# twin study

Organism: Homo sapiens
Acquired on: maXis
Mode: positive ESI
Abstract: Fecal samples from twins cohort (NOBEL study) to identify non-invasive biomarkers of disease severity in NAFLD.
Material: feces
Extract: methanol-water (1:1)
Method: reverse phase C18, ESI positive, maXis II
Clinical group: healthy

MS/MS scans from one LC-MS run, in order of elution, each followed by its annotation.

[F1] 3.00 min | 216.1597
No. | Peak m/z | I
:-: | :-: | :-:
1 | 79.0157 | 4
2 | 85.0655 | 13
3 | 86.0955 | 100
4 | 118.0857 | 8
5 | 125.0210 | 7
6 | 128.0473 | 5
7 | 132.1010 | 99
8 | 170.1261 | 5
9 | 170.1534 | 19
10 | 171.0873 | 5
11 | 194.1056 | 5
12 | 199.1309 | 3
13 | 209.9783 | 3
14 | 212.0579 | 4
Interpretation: Peaks explained: 170.1534 C10H20NO+, 132.1010 C6H14NO2+, 118.0857 C5H12NO2+, 86.0955 C5H12N+, 85.0655 C5H9O+. Likely formula C11H21NO3 ([M+H]+, ion C11H22NO3+). Class: Carboxylic acids and derivatives. Confidence 0.98.
Structure candidates for C11H21NO3 [M+H]+, most likely first: 0.05 4-methyl-2-(3-methylbutanoylamino)pentanoic acid, CC(C)CC(=O)NC(CC(C)C)C(=O)O (in silico) | 0.05 4-methyl-2-(2-methylbutanoylamino)pentanoic acid, CCC(C)C(=O)NC(CC(C)C)C(=O)O | 0.90 other

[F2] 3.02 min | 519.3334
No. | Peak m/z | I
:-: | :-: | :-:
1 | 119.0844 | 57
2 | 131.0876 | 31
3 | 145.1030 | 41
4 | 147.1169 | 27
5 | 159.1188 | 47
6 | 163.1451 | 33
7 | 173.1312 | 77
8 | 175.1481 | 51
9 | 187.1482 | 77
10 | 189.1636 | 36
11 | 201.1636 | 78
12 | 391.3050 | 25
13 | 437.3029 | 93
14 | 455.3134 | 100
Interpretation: Ion formula C30H47O7+; adduct and structure open. Confidence 0.96.
Structure candidates for C30H46O7 [M+H]+, most likely first: 0.07 Corosin, CC1CCC2(C(=O)O)CCC3(C)C(=CCC4C5(C)CC(O)C(O)C(C)(C(=O)O)C5CCC43C)C2C1(C)O | 0.04 Presenegenin, CC1(C)CCC2(C(=O)O)CCC3(CO)C(=CCC4C5(C)CC(O)C(O)C(C)(C(=O)O)C5CCC43C)C2C1 | 0.89 other

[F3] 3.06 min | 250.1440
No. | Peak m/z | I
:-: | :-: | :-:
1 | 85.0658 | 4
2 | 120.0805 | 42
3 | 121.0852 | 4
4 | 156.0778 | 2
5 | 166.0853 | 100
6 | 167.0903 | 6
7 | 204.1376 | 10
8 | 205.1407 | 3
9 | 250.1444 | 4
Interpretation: Ion formula C14H20NO3+; adduct and structure open. Class: Carboxylic acids and derivatives. Confidence 1.00.

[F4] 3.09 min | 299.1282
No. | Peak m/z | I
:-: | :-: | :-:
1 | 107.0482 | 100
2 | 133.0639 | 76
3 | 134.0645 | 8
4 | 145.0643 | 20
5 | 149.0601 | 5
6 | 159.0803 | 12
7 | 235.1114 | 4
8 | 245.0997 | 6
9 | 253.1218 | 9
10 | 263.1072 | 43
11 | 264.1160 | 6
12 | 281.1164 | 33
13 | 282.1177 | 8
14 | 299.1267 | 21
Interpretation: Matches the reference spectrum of Enterolactone. Formula C18H18O4, ion [M+H]+, structure O=C1OCC(Cc2cccc(O)c2)C1Cc1cccc(O)c1. No standard was run, so an isomer is possible. Class: Furanoid lignans.

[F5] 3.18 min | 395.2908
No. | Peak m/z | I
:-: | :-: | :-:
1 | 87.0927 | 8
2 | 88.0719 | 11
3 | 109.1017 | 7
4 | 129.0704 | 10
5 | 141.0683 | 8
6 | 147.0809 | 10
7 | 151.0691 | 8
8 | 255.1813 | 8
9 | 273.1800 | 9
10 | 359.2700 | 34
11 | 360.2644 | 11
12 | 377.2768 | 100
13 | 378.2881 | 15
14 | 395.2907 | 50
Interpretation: Likely formula C22H38N2O4 ([M+H]+, ion C22H39N2O4+). Confidence 0.73.

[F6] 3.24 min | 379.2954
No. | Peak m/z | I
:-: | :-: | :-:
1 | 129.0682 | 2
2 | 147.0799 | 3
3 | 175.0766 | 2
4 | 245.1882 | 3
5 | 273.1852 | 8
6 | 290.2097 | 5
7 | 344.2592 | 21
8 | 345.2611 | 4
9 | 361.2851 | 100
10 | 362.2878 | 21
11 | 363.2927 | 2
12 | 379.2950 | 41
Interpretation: Likely formula C22H38N2O3 ([M+H]+, ion C22H39N2O3+). Confidence 0.80.

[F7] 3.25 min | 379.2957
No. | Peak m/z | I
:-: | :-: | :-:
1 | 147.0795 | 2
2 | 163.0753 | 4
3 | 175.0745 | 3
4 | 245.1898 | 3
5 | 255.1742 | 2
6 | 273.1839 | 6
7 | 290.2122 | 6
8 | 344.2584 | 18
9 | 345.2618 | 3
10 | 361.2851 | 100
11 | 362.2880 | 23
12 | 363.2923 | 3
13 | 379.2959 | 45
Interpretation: Main product ions: 361.2851 C22H37N2O2+, 344.2584 C22H34NO2+. Likely formula C22H38N2O3 ([M+H]+, ion C22H39N2O3+). Confidence 0.80.

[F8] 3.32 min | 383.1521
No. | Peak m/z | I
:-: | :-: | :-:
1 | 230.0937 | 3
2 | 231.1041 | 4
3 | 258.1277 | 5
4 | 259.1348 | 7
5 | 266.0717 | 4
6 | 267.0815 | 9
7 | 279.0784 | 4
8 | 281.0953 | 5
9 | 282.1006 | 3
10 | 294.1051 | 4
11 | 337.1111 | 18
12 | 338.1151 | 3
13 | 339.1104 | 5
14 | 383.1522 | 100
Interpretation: Likely formula C22H23ClN2O2 ([M+H]+, ion C22H24ClN2O2+). Class: Benzazepines. Confidence 0.95.

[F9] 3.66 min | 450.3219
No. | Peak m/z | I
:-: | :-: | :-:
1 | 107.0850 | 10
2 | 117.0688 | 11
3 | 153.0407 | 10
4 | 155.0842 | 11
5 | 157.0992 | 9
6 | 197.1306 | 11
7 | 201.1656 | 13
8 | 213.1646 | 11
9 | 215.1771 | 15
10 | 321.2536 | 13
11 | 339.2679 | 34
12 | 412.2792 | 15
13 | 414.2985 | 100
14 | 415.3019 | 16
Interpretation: Glycoursodeoxycholic acid, CC(CCC(=O)NCC(=O)O)C1CCC2C3C(O)CC4CC(O)CCC4(C)C3CCC12C or a close isomer (C26H43NO5, [M+H]+). Class: Steroids and steroid derivatives. Confidence 0.93.
Structure candidates for C26H43NO5 [M+H]+, most likely first: 0.30 glycodeoxycholic acid, CC(CCC(=O)NCC(=O)O)C1CCC2C3CCC4CC(O)CCC4(C)C3CC(O)C12C | 0.05 Glycoursodeoxycholic acid, CC(CCC(=O)NCC(=O)O)C1CCC2C3C(O)CC4CC(O)CCC4(C)C3CCC12C | 0.65 other

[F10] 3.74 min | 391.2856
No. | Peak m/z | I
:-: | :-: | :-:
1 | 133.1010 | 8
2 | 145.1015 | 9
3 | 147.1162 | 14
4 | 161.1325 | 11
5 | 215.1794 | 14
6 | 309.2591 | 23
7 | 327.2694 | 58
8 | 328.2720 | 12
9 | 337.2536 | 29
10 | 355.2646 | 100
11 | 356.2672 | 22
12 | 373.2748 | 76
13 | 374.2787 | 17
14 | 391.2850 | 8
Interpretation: Fragments: 373.2748 C24H37O3+, 355.2646 C24H35O2+, 337.2536 C24H33O+, 327.2694 C23H35O+, 215.1794 C16H23+, 147.1162 C11H15+. [M+H]+, C24H38O4, CC(CCC(=O)O)C1CCC2C3CCC4CC(O)CCC4(C)C3CC(=O)C12C, 12-Ketolithocholic acid [level 2]. Compound class: Lipids and lipid-like molecules / Steroids and steroid derivatives.

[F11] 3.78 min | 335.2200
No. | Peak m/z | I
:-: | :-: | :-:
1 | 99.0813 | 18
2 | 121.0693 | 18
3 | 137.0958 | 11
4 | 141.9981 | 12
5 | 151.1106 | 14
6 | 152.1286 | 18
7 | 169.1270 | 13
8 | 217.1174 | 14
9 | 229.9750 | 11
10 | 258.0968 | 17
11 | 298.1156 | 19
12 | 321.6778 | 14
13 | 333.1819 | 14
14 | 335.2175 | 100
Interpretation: Unknown.

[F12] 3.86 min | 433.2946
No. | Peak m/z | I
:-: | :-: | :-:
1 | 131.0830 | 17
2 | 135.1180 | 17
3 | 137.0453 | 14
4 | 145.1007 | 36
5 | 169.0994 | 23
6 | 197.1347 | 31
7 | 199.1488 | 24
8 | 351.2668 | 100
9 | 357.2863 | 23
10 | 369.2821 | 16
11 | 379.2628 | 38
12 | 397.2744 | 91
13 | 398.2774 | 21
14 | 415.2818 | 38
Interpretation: Ion formula C26H41O5+; adduct and structure open. Class: Steroids and steroid derivatives. Confidence 0.95.
Structure candidates, most likely first: 0.06 CCC1C(=O)C2C3CCC(C(C)CCC(=O)O)C3(C)CC(=O)C2C2(C)CCC(O)CC12 as [M+H]+ | 0.04 CC(CCC(=O)OCCO)C1CCC2C3C(O)CC4CC(O)CCC4(C)C3CC(=O)C12C as [M+H-H2O]+ | 0.90 other

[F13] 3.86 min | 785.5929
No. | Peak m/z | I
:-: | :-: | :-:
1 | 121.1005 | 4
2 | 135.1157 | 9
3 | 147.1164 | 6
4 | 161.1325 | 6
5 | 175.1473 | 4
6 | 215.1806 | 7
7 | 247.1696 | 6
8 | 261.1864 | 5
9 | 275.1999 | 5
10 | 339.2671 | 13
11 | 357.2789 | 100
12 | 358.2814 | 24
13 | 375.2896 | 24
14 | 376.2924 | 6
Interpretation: Ion formula C48H81O8+; adduct and structure open. Class: Steroids and steroid derivatives. Confidence 1.00.
Structure candidates for C24H40O4 [2M+H]+, most likely first: 0.30 ChenoDeoxyCholic acid, CC(CCC(=O)O)C1CCC2C3C(O)CC4CC(O)CCC4(C)C3CCC12C | 0.06 Hyodeoxycholic acid, CC(CCC(=O)O)C1CCC2C3CC(O)C4CC(O)CCC4(C)C3CCC12C | 0.64 other

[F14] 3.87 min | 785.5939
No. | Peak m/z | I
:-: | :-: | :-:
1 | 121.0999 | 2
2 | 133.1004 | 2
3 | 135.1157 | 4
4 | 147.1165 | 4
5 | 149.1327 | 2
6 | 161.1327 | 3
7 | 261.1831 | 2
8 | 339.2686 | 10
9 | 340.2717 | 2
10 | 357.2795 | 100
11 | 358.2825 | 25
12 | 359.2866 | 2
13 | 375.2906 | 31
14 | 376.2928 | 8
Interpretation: Assigned ions: 375.2906 C24H39O3+, 357.2795 C24H37O2+, 339.2686 C24H35O+, 135.1157 C10H15+. Ion formula C48H81O8+; adduct and structure open. Class: Steroids and steroid derivatives. Confidence 1.00.

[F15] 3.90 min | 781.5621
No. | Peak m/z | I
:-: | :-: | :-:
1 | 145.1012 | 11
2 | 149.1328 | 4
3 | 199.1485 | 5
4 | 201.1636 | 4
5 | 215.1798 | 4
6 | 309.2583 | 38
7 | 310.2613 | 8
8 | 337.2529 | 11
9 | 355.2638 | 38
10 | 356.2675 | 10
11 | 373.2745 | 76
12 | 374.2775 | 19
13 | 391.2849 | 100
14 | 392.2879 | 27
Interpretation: Ion formula C48H77O8+; adduct and structure open. Class: Steroids and steroid derivatives. Confidence 1.00.

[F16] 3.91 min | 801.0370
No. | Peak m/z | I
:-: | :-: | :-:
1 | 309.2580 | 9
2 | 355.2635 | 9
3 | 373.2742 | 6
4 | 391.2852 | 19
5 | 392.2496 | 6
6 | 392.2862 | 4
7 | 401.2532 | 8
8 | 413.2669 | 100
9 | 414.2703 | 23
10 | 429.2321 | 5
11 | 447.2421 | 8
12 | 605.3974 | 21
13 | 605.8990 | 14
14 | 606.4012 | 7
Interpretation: Unassigned.

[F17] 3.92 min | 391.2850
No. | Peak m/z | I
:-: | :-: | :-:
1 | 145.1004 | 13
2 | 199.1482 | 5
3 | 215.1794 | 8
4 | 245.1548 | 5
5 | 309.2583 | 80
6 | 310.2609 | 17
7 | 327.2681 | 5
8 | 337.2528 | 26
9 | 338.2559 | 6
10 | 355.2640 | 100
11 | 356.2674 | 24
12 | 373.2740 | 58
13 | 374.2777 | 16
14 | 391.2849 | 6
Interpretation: Neutral formula C24H38O4 ([M+H]+); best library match 12-Ketolithocholic acid, SMILES CC(CCC(=O)O)C1CCC2C3CCC4CC(O)CCC4(C)C3CC(=O)C12C. Class: Lipids and lipid-like molecules > Steroids and steroid derivatives. May be an in-source fragment of F16.

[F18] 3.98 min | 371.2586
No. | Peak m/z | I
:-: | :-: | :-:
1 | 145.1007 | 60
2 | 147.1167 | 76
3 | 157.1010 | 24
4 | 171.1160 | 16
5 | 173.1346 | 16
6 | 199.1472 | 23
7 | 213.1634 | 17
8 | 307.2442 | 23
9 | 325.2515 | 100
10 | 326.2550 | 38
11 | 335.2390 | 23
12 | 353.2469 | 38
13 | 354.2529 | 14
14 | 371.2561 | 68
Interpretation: Fragments: 353.2469 C24H33O2+, 325.2515 C23H33O+, 199.1472 C15H19+, 157.1010 C12H13+, 147.1167 C11H15+, 145.1007 C11H13+. Ion formula C24H35O3+; adduct and structure open. Class: Steroids and steroid derivatives. Confidence 1.00.

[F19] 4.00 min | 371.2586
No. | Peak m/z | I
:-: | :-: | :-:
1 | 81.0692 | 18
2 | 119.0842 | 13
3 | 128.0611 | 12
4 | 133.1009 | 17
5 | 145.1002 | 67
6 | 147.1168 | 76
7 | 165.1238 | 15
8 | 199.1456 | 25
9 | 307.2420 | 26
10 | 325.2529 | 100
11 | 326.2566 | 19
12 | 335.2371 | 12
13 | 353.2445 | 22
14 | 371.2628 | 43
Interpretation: Ion formula C24H35O3+; adduct and structure open. Confidence 1.00.

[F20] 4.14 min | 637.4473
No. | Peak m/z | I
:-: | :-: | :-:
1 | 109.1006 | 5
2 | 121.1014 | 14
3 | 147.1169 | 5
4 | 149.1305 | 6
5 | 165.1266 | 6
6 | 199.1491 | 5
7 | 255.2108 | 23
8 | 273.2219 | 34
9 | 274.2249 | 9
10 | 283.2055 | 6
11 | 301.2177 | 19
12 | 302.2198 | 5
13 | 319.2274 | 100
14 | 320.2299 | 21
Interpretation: Fragment formulas: 319.2274 C20H31O3+, 273.2219 C19H29O+, 255.2108 C19H27+. Ion formula C40H61O6+; adduct and structure open. Confidence 1.00.

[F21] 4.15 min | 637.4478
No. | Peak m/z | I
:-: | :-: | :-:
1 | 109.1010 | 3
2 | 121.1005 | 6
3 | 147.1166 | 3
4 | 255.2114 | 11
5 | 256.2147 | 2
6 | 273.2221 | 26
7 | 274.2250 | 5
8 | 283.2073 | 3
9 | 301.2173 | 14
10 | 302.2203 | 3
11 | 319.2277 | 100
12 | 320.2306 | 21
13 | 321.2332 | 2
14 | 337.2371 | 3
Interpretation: Ion formula C40H61O6+; adduct and structure open. Confidence 1.00.

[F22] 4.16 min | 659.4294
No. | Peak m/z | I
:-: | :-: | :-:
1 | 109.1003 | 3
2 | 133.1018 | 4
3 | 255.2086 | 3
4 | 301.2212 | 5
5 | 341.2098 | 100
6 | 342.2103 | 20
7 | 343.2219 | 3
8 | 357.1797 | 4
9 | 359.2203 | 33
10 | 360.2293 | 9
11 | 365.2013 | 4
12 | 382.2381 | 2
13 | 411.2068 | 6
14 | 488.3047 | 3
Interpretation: Ion formula C40H60NaO6+; adduct and structure open. Confidence 0.98.

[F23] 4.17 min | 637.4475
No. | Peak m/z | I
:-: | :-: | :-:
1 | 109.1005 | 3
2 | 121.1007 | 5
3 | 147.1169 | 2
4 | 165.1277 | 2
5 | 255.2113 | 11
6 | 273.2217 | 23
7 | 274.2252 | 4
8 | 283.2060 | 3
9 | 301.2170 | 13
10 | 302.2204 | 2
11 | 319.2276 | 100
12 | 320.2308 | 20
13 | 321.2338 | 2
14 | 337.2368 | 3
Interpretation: Peaks explained: 319.2276 C20H31O3+, 301.2170 C20H29O2+, 273.2217 C19H29O+. Ion formula C40H61O6+; adduct and structure open. Confidence 1.00.

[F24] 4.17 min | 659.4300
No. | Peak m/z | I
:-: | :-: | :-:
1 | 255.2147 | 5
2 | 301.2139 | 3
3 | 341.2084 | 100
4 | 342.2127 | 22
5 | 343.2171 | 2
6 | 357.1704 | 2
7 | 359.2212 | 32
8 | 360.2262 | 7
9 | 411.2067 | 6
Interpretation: Ion formula C40H60NaO6+; adduct and structure open. Confidence 0.98.

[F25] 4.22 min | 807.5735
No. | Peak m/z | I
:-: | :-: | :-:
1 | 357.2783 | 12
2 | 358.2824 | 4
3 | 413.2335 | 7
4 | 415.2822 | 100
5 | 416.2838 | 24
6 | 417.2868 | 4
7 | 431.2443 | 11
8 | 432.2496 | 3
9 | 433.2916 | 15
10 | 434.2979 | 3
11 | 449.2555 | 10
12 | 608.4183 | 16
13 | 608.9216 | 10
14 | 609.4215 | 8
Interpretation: Ion formula C48H80NaO8+; adduct and structure open. Class: Steroids and steroid derivatives. Confidence 1.00.

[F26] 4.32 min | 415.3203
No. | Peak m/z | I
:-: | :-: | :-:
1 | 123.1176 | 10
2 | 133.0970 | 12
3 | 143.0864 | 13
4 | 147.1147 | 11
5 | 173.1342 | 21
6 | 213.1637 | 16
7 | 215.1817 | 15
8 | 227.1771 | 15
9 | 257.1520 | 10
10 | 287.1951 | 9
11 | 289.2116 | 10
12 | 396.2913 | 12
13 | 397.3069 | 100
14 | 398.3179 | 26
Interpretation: Assigned ions: 397.3069 C27H41O2+, 257.1520 C17H21O2+, 227.1771 C17H23+, 213.1637 C16H21+, 123.1176 C9H15+. Ion formula C27H43O3+; adduct and structure open. Class: Steroids and steroid derivatives. Confidence 1.00.

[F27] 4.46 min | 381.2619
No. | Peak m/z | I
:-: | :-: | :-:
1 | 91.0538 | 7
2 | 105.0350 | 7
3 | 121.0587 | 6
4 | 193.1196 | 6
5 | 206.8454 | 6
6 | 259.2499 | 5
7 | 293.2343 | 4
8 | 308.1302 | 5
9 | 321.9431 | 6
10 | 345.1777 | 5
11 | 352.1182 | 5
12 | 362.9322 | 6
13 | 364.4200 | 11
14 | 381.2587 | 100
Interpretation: Not annotated.

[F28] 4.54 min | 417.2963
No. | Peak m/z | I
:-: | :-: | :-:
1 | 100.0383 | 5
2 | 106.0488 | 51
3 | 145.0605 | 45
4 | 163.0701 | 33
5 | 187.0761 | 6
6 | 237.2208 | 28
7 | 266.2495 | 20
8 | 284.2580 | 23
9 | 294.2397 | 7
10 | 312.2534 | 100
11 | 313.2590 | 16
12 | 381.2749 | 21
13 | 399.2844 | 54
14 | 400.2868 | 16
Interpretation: Likely formula C21H40N2O6 ([M+H]+, ion C21H41N2O6+). Class: Carboxylic acids and derivatives. Confidence 0.98.
Structure candidates for C21H40N2O6 [M+H]+, most likely first: 0.20 CCCCCCCCCCCCCC(O)CC(=O)NCC(=O)NC(CO)C(=O)O (in silico) | 0.04 CC(C)CCCCCCCCCCC(O)CC(=O)NCC(=O)NC(CO)C(=O)O (in silico) | 0.76 other

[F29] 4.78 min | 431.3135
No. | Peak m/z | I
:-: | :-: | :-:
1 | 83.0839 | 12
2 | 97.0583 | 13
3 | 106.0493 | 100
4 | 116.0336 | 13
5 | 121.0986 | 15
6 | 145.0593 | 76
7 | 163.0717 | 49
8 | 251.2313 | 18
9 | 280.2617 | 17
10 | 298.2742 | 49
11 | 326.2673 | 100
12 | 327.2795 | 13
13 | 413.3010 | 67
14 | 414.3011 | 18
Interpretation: Likely formula C22H42N2O6 ([M+H]+, ion C22H43N2O6+). Class: Carboxylic acids and derivatives. Confidence 0.95.
Structure candidates for C22H42N2O6 [M+H]+, most likely first: 0.46 N-3-hydroxy-13-methyl-hexadecanoyl glycyl-serine, CC(C)CCCCCCCCCCCC(O)CC(=O)NCC(=O)NC(CO)C(=O)O | 0.04 CCCCCCCCCCCCCCC(O)CC(=O)NCC(=O)NC(CO)C(=O)O (in silico) | 0.50 other

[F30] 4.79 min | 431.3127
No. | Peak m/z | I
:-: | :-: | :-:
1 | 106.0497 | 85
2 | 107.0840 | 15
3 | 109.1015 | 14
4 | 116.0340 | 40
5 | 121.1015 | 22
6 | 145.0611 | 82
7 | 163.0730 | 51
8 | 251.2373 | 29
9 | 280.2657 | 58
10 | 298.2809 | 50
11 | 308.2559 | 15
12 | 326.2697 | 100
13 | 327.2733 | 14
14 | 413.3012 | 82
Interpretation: Likely formula C22H42N2O6 ([M+H]+, ion C22H43N2O6+). Class: Carboxylic acids and derivatives. Confidence 0.94.
Structure candidates for C22H42N2O6 [M+H]+, most likely first: 0.46 N-3-hydroxy-13-methyl-hexadecanoyl glycyl-serine, CC(C)CCCCCCCCCCCC(O)CC(=O)NCC(=O)NC(CO)C(=O)O | 0.04 CCCCCCCCCCCCCCC(O)CC(=O)NCC(=O)NC(CO)C(=O)O (in silico) | 0.50 other

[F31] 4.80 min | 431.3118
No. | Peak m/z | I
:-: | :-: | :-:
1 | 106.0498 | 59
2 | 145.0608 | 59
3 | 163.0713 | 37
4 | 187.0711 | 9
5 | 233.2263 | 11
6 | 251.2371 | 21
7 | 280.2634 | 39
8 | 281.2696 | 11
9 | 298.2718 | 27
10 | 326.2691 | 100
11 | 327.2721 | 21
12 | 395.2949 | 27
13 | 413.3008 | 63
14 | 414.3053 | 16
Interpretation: Main product ions: 413.3008 C22H41N2O5+, 326.2691 C19H36NO3+, 145.0608 C5H9N2O3+, 106.0498 C3H8NO3+. Likely formula C22H42N2O6 ([M+H]+, ion C22H43N2O6+). Class: Carboxylic acids and derivatives. Confidence 0.99.
Structure candidates for C22H42N2O6 [M+H]+, most likely first: 0.46 N-3-hydroxy-13-methyl-hexadecanoyl glycyl-serine, CC(C)CCCCCCCCCCCC(O)CC(=O)NCC(=O)NC(CO)C(=O)O | 0.04 CCCCCCCCCCCCCCC(O)CC(=O)NCC(=O)NC(CO)C(=O)O (in silico) | 0.50 other

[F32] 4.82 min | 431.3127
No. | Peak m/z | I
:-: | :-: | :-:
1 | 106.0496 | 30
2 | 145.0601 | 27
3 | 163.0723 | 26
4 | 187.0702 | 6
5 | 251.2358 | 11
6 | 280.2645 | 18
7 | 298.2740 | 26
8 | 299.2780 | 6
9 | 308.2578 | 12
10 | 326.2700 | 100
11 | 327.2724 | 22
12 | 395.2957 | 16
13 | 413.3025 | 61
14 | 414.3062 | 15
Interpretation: Likely formula C22H42N2O6 ([M+H]+, ion C22H43N2O6+). Class: Carboxylic acids and derivatives. Confidence 0.99.
Structure candidates for C22H42N2O6 [M+H]+, most likely first: 0.46 N-3-hydroxy-13-methyl-hexadecanoyl glycyl-serine, CC(C)CCCCCCCCCCCC(O)CC(=O)NCC(=O)NC(CO)C(=O)O | 0.04 CCCCCCCCCCCCCCC(O)CC(=O)NCC(=O)NC(CO)C(=O)O (in silico) | 0.50 other

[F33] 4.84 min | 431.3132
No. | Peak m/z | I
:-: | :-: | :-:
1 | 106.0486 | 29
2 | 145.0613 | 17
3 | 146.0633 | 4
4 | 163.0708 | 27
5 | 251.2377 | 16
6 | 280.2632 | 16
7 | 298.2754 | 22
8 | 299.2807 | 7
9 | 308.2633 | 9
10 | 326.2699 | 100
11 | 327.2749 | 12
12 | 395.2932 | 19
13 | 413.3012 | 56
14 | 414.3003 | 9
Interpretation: Likely formula C22H42N2O6 ([M+H]+, ion C22H43N2O6+). Class: Carboxylic acids and derivatives. Confidence 0.99.
Structure candidates for C22H42N2O6 [M+H]+, most likely first: 0.46 N-3-hydroxy-13-methyl-hexadecanoyl glycyl-serine, CC(C)CCCCCCCCCCCC(O)CC(=O)NCC(=O)NC(CO)C(=O)O | 0.04 CCCCCCCCCCCCCCC(O)CC(=O)NCC(=O)NC(CO)C(=O)O (in silico) | 0.50 other
